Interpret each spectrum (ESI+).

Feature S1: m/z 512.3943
strong (>30%): 101.0605 [C5H9O2+] 109.1018 [C8H13+] 186.2221 [C12H28N+] 227.0835 355.2632 363.3047 [C27H39+ (loss of C2H15NO6)] 381.3152 [C27H41O+ (loss of C2H13NO5)] 382.3188 399.3261 [C27H43O2+ (loss of C2H11NO4)]
medium (5-30%): 120.0812
Result: Composition C29H54NO6+; not identified further. Likely class: Steroids and steroid derivatives. RT 11.5 min.

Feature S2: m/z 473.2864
strong (>30%): 413.2661 [C24H38NaO4+ (loss of C2H4O2)] 473.2875 [C26H42NaO6+ precursor]
medium (5-30%): 358.2730 414.2696
weak (<5%): 185.1328 [C14H17+] 336.1598 356.2663 357.2698 415.2729 431.2768 [C24H40NaO5+ (loss of C2H2O)]
Result: C26H42NaO6+; most likely C26H42O6 as [M+Na]+. No structure assigned. Likely class: Steroids and steroid derivatives. RT 11.5 min.

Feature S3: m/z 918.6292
strong (>30%): 355.2631 [C24H35O2+]
medium (5-30%): 356.2664 373.2736 [C24H37O3+] 415.2840 [C26H39O4+]
weak (<5%): 337.2522 [C24H33O+] 374.2769 468.3318 [C26H46NO6+]
Result: Composition C52H88NO12+; not identified further. Another ion of the same compound would help confirm this. RT 11.5 min.

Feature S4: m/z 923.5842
strong (>30%): 473.2873
medium (5-30%): 413.2660 [C24H38NaO4+] 414.2695 474.2906
weak (<5%): 356.2663
Result: Composition C52H84NaO12+; not identified further. Likely class: Steroids and steroid derivatives. RT 11.5 min.

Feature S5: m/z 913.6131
strong (>30%): 337.2527 [C24H33O+] 412.2847 [C26H38NO3+]
medium (5-30%): 76.0403 [C2H6NO2+] 158.0815 [C7H12NO3+] 209.1327 [C16H17+] 227.1431 [C16H19O+] 319.2422 [C24H31+] 338.2563 355.2628 [C24H35O2+] 413.2881
Result: Composition C52H85N2O11+; not identified further. RT 11.5 min.

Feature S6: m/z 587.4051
strong (>30%): 105.0706 [C8H9+] 180.1022 [C10H14NO2+] 319.2422 [C24H31+] 337.2527 [C24H33O+] 516.3476 [C34H46NO3+ (loss of H9NO3)] 517.3513
medium (5-30%): 213.1640 [C16H21+] 262.1441 [C15H20NO3+] 320.2460 338.2564
Result: C34H55N2O6+; most likely C34H51NO6 as [M+NH4]+. No structure assigned. Likely class: Steroids and steroid derivatives. RT 11.6 min.
Chance of each structure for C34H51NO6 [M+NH4]+: COC(=O)C(Cc1ccccc1)NC(=O)CCC(C)C1CCC2C3C(O)CC4CC(O)CCC4(C)C3CC(O)C12C (0.06) | CC(CCC(=O)NCC(=O)OCCc1ccccc1)C1CCC2C3C(O)CC4CC(O)CCC4(C)C3CC(O)C12C (in silico) (0.05) | other (0.89)

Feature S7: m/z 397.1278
strong (>30%): 175.0756 [C11H11O2+] 203.0706 [C12H11O3+ (loss of C10H10O4)]
medium (5-30%): 165.0548 [C9H9O3+] 165.0911 [C10H13O2+] 204.0741 231.0653 [C13H11O4+ (loss of C9H10O3)] 353.1380 [C21H21O5+ (loss of CO2)] 357.2794 367.0450
weak (<5%): 378.2659
Result: Composition C22H21O7+; not identified further. RT 11.6 min.

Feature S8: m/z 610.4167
strong (>30%): 72.0818 [C4H10N+] 86.0972 [C5H12N+] 337.2488 [C19H33N2O3+]
medium (5-30%): 161.0921 [C6H13N2O3+] 185.1288 [C9H17N2O2+] 238.1801 [C14H24NO2+] 256.1906 [C14H26NO3+] 309.2535 [C18H33N2O2+] 338.2521 355.2598 [C19H35N2O4+]
Result: C31H56N5O7+; most likely C31H55N5O7 as [M+H]+. No structure assigned. Likely class: Peptidomimetics. RT 11.6 min.

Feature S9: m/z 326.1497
strong (>30%): 280.1445 [C17H18N3O+ (loss of CH2O2)]
medium (5-30%): 86.0972 [C5H12N+] 98.9849 105.0705 [C8H9+] 132.1023 [C6H14NO2+ (loss of C12H6N2O)] 151.1118 [C10H15O+ (loss of C8H5N3O2)] 212.0821 [C12H10N3O+ (loss of C6H10O2)] 213.0661 [C12H9N2O2+ (loss of C6H11NO)] 281.1475 326.1499 [C18H20N3O3+ precursor]
Result: C18H20N3O3+; most likely C18H19N3O3 as [M+H]+. No structure assigned. RT 11.7 min.
Chance of each structure for C18H19N3O3 [M+H]+: CCC(C)C(NC(=O)c1cc2c(cn1)[nH]c1ccccc12)C(=O)O (0.14) | other (0.86)

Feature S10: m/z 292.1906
strong (>30%): 134.0969 [C9H12N+ (loss of C8H14O3)] 208.1335 [C12H18NO2+ (loss of C5H8O)]
medium (5-30%): 85.0656 [C5H9O+] 135.1002 209.1369 221.0445
weak (<5%): 57.0710 105.0706 218.1540 238.0309
Result: C17H26NO3+; most likely C17H25NO3 as [M+H]+. No structure assigned. Likely class: Carboxylic acids and derivatives. RT 11.7 min.

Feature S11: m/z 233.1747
strong (>30%): 59.0503 [C3H7O+ (loss of C9H18O3)] 101.0604 [C5H9O2+ (loss of C7H16O2)]
medium (5-30%): 57.0710 [C4H9+ (loss of C8H16O4)] 73.0294 [C3H5O2+ (loss of C9H20O2)] 102.0637 105.0707 [C8H9+ (loss of C4H16O4)] 115.0758 [C6H11O2+ (loss of C6H14O2)] 188.0921
weak (<5%): 60.0537 145.0501
Result: C12H25O4+; most likely C12H24O4 as [M+H]+. No structure assigned. RT 11.8 min.

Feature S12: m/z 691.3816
strong (>30%): 84.0816 [C5H10N+]
medium (5-30%): 89.0607 140.0711 [C7H10NO2+] 158.0841 [C10H10N2+•] 160.0759 [C10H10NO+] 172.1336 [C9H18NO2+] 259.1440 [C15H19N2O2+] 283.2021 [C15H27N2O3+] 311.1974 423.2253 [C20H31N4O6+]
Result: Composition C37H51N6O7+; not identified further. Another ion of the same compound would help confirm this. RT 11.8 min.

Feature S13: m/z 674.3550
strong (>30%): 84.0816 [C5H10N+]
medium (5-30%): 121.0651 [C8H9O+] 140.0710 [C7H10NO2+] 158.0842 160.0759 [C10H10NO+] 172.1332 [C9H18NO2+] 227.1389 [C11H19N2O3+] 259.1443 [C15H19N2O2+] 283.2023 [C15H27N2O3+] 540.3680
Result: C37H48N5O7+; most likely C37H47N5O7 as [M+H]+. No structure assigned. Likely class: Carboxylic acids and derivatives. RT 11.8 min.
Chance of each structure for C37H47N5O7 [M+H]+: COn1cc(CC2NC(=O)C(CCCCCC(=O)C(C)O)NC(=O)C3CCCCN3C(=O)C(Cc3ccccc3)NC2=O)c2ccccc21 (in silico) (0.21) | other (0.79)

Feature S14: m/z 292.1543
strong (>30%): 105.0705 [C8H9+ (loss of C8H13NO4)] 208.1335 [C12H18NO2+ (loss of C4H4O2)]
medium (5-30%): 106.0739 134.0968 153.0547 [C8H9O3+ (loss of C8H13NO)] 209.1369 215.1068 [C14H15O2+ (loss of C2H7NO2)] 221.0446 238.0307
weak (<5%): 99.0448 [C5H7O2+ (loss of C11H15NO2)]
Result: Composition C16H22NO4+; not identified further. RT 11.8 min.

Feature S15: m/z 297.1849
strong (>30%): 105.0706 [C8H9+ (loss of C12H16O2)] 251.1795 [C19H23+ (loss of CH2O2)] 269.1900 [C19H25O+ (loss of CO)] 297.1853 [C20H25O2+ precursor]
medium (5-30%): 81.0709 [C6H9+] 83.0865 [C6H11+] 93.0708 [C7H9+] 95.0863 [C7H11+] 109.1018 [C8H13+ (loss of C12H12O2)] 209.1329 [C16H17+ (loss of C4H8O2)]
Result: Composition C20H25O2+; not identified further. RT 11.9 min.

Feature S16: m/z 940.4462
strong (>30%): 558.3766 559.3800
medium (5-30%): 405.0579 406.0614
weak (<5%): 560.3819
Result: No annotation. RT 11.9 min.

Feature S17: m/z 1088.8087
strong (>30%): 337.2524 482.3629 [C31H48NO3+] 483.3663
medium (5-30%): 146.1178 [C7H16NO2+] 319.2421 [C24H31+] 338.2559 500.3736 [C31H50NO4+] 501.3775
weak (<5%): 228.1603 394.2743 [C26H36NO2+]
Result: C62H110N3O12+; most likely C31H53NO6 as [2M+NH4]+. No structure assigned. Likely class: Steroids and steroid derivatives. Another ion of the same compound would help confirm this. RT 11.9 min.

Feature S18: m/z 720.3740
strong (>30%): 117.0550 [C5H9O3+] 135.0809 [C9H11O+] 173.0963 [C12H13O+] 209.1175 [C12H17O3+]
medium (5-30%): 136.0841 210.1211 251.1278 [C14H19O4+] 325.1798 [C21H25O3+] 493.2592 [C30H37O6+] 579.5356
Result: C41H54NO10+; most likely C41H50O10 as [M+NH4]+. No structure assigned. Likely class: Benzene and substituted derivatives. RT 11.9 min.
Chance of each structure for C41H50O10 [M+NH4]+: CC(=O)OCC(O)COc1ccc(C(C)(C)c2ccc(OCC(O)COc3ccc(C(C)(C)c4ccc(OCC(O)CO)cc4)cc3)cc2)cc1 (in silico) (0.13) | other (0.87)

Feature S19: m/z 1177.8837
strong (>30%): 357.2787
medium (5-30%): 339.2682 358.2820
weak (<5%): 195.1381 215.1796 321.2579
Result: Unknown. RT 12.0 min.

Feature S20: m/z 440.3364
strong (>30%): 369.2787 [C25H37O2+ (loss of H9NO3)]
medium (5-30%): 227.1432 319.2423 337.2527 [C24H33O+ (loss of CH13NO4)] 370.2820 387.2891 [C25H39O3+ (loss of 2 H2O + NH3)]
weak (<5%): 115.0758 [C6H11O2+] 213.1639 [C16H21+] 338.2563 388.2928
Result: Formula C25H42O5, ion [M+NH4]+. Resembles Cholic Acid, Methyl Ester (COC(=O)CCC(C)C1CCC2C3C(O)CC4CC(O)CCC4(C)C3CC(O)C12C) but not peak for peak; possibly an isomer. Class: Lipids and lipid-like molecules / Steroids and steroid derivatives. RT 12.0 min.

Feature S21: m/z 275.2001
strong (>30%): 101.0604 [C5H9O2+ (loss of C13H18)] 105.0707 [C8H9+ (loss of C10H18O2)] 275.2008 [C18H27O2+ precursor]
medium (5-30%): 95.0862 [C7H11+ (loss of C11H16O2)] 97.0657 [C6H9O+ (loss of C12H18O)] 107.0861 [C8H11+ (loss of C10H16O2)] 121.1017 [C9H13+ (loss of C9H14O2)] 135.1173 [C10H15+ (loss of C8H12O2)] 147.1173 [C11H15+ (loss of C7H12O2)] 161.1327 [C12H17+ (loss of C6H10O2)]
Result: Composition C18H27O2+; not identified further. RT 12.0 min.

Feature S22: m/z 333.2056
strong (>30%): 121.1016 [C9H13+] 269.1899 [C19H25O+ (loss of CH2O2 + H2O)] 315.1958 [C20H27O3+ (loss of H2O)] 333.2058 [C20H29O4+ precursor]
medium (5-30%): 95.0864 [C7H11+] 241.1953 [C18H25+ (loss of C2H4O4)] 251.1795 [C19H23+ (loss of CH6O4)] 287.2009 [C19H27O2+ (loss of CH2O2)] 297.1849 [C20H25O2+ (loss of 2 H2O)] 316.1991
Result: Composition C20H29O4+; not identified further. RT 12.0 min.

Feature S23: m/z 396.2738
strong (>30%): 86.0972 [C5H12N+] 115.0758 [C6H11O2+] 132.1024 [C6H14NO2+] 151.1119 [C10H15O+] 278.2116 [C17H28NO2+ (loss of C5H10O3)] 357.2790
medium (5-30%): 147.1171 [C11H15+] 324.2175 [C18H30NO4+ (loss of C4H8O)] 339.2685 377.2625
Result: C22H38NO5+; most likely C22H37NO5 as [M+H]+. No structure assigned. Likely class: Carboxylic acids and derivatives. RT 12.0 min.

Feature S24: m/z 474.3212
strong (>30%): 76.0403 [C2H6NO2+] 321.2579 [C24H33+ (loss of C4H11NO5)] 339.2685 [C24H35O+ (loss of C4H9NO4)] 414.3002 [C26H40NO3+ (loss of C2H4O2)] 415.3031
medium (5-30%): 135.1172 [C10H15+] 158.0811 [C7H12NO3+] 215.1796 [C16H23+] 229.1592 [C16H21O+] 340.2722
Result: Composition C28H44NO5+; not identified further. Likely class: Steroids and steroid derivatives. RT 12.1 min.

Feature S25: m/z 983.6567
strong (>30%): 414.3005 [C26H40NO3+]
medium (5-30%): 76.0402 [C2H6NO2+] 321.2581 [C24H33+] 339.2683 [C24H35O+] 340.2719 415.3039
weak (<5%): 158.0813 215.1800 [C16H23+]
Result: Composition C56H91N2O12+; not identified further. Likely class: Steroids and steroid derivatives. RT 12.1 min.

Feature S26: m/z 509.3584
strong (>30%): 414.3001 [C26H40NO3+ (loss of C2H9NO3)] 415.3035
medium (5-30%): 76.0403 [C2H6NO2+] 158.0813 [C7H12NO3+] 215.1796 [C16H23+] 321.2577 339.2684 340.2715
weak (<5%): 201.1644 322.2616
Result: C28H49N2O6+; most likely C28H45NO6 as [M+NH4]+. No structure assigned. Likely class: Steroids and steroid derivatives. RT 12.1 min.
Chance of each structure for C28H45NO6 [M+NH4]+: CC(=O)OC1CCC2(C)C(C1)CC(O)C1C2CCC2(C)C(C(C)CCC(=O)NCC(=O)O)CCC12 (in silico) (0.10) | CC(=O)OC1CC2CC(O)CCC2(C)C2CCC3(C)C(C(C)CCC(=O)NCC(=O)O)CCC3C12 (in silico) (0.03) | other (0.87)

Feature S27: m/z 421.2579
strong (>30%): 121.1018 [C9H13+] 165.0912 [C10H13O2+] 239.1796 [C18H23+ (loss of C6H14O6)] 241.1950 [C18H25+ (loss of C6H12O6)] 257.1900 [C18H25O+ (loss of C6H12O5)] 285.1852 [C19H25O2+ (loss of C5H12O4)] 303.1959 [C19H27O3+ (loss of C5H10O3)] 313.1802 331.1906 [C20H27O4+ (loss of C4H10O2)] 376.2591
Result: Composition C24H37O6+; not identified further. RT 12.1 min.

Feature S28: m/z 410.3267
strong (>30%): 115.0758 357.2789 [C24H37O2+ (loss of 2 H2O + NH3)]
medium (5-30%): 85.0656 105.0705 [C8H9+] 133.1017 [C10H13+] 161.0962 189.0917 215.1800 [C16H23+ (loss of C8H21NO4)] 339.2686 [C24H35O+ (loss of H9NO3)] 358.2821
Result: Level 3: C24H40O4 | [M+NH4]+ | Deoxycholic acid or isomer | CC(CCC(=O)O)C1CCC2C3CCC4CC(O)CCC4(C)C3CC(O)C12C Could also be ChenoDeoxyCholic acid (CC(CCC(=O)O)C1CCC2C3C(O)CC4CC(O)CCC4(C)C3CCC12C). Belongs to Lipids and lipid-like molecules / Steroids and steroid derivatives. RT 12.1 min.

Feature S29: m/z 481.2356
strong (>30%): 135.0809 [C9H11O+] 227.0834 [C12H16ClO2+]
medium (5-30%): 59.0502 [C3H7O+] 87.0813 [C5H11O+] 173.0963 [C12H13O+] 228.0868 229.0804 339.2899 359.1406
weak (<5%): 136.0842
Result: C26H38ClO6+; most likely C26H37ClO6 as [M+H]+. No structure assigned. Likely class: Benzene and substituted derivatives. RT 12.1 min.

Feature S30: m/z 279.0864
strong (>30%): 233.0445 [C12H9O5+ (loss of C2H6O)] 251.0551 [C12H11O6+ (loss of C2H4)]
medium (5-30%): 105.0706 [C8H9+ (loss of C6H6O6)] 234.0477 252.0585
weak (<5%): 149.0237 219.1744
Result: C14H15O6+; most likely C14H14O6 as [M+H]+. No structure assigned. RT 12.2 min.

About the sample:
Source: Fusarium fujikuroi
Acquired on: Q Exactive
Study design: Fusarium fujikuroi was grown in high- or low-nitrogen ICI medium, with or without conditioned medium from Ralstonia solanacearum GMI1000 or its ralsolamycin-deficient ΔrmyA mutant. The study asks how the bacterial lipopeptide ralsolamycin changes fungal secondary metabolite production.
Sample metadata: treatment: conditioned medium of R. solanacearum GMI1000 (ralsolamycin producer); material: culture extract; medium: low-nitrogen ICI medium (6 mM NH4NO3)
Data set: Fusarium
Tags: Co-Culture 10% ICI 100% ICI
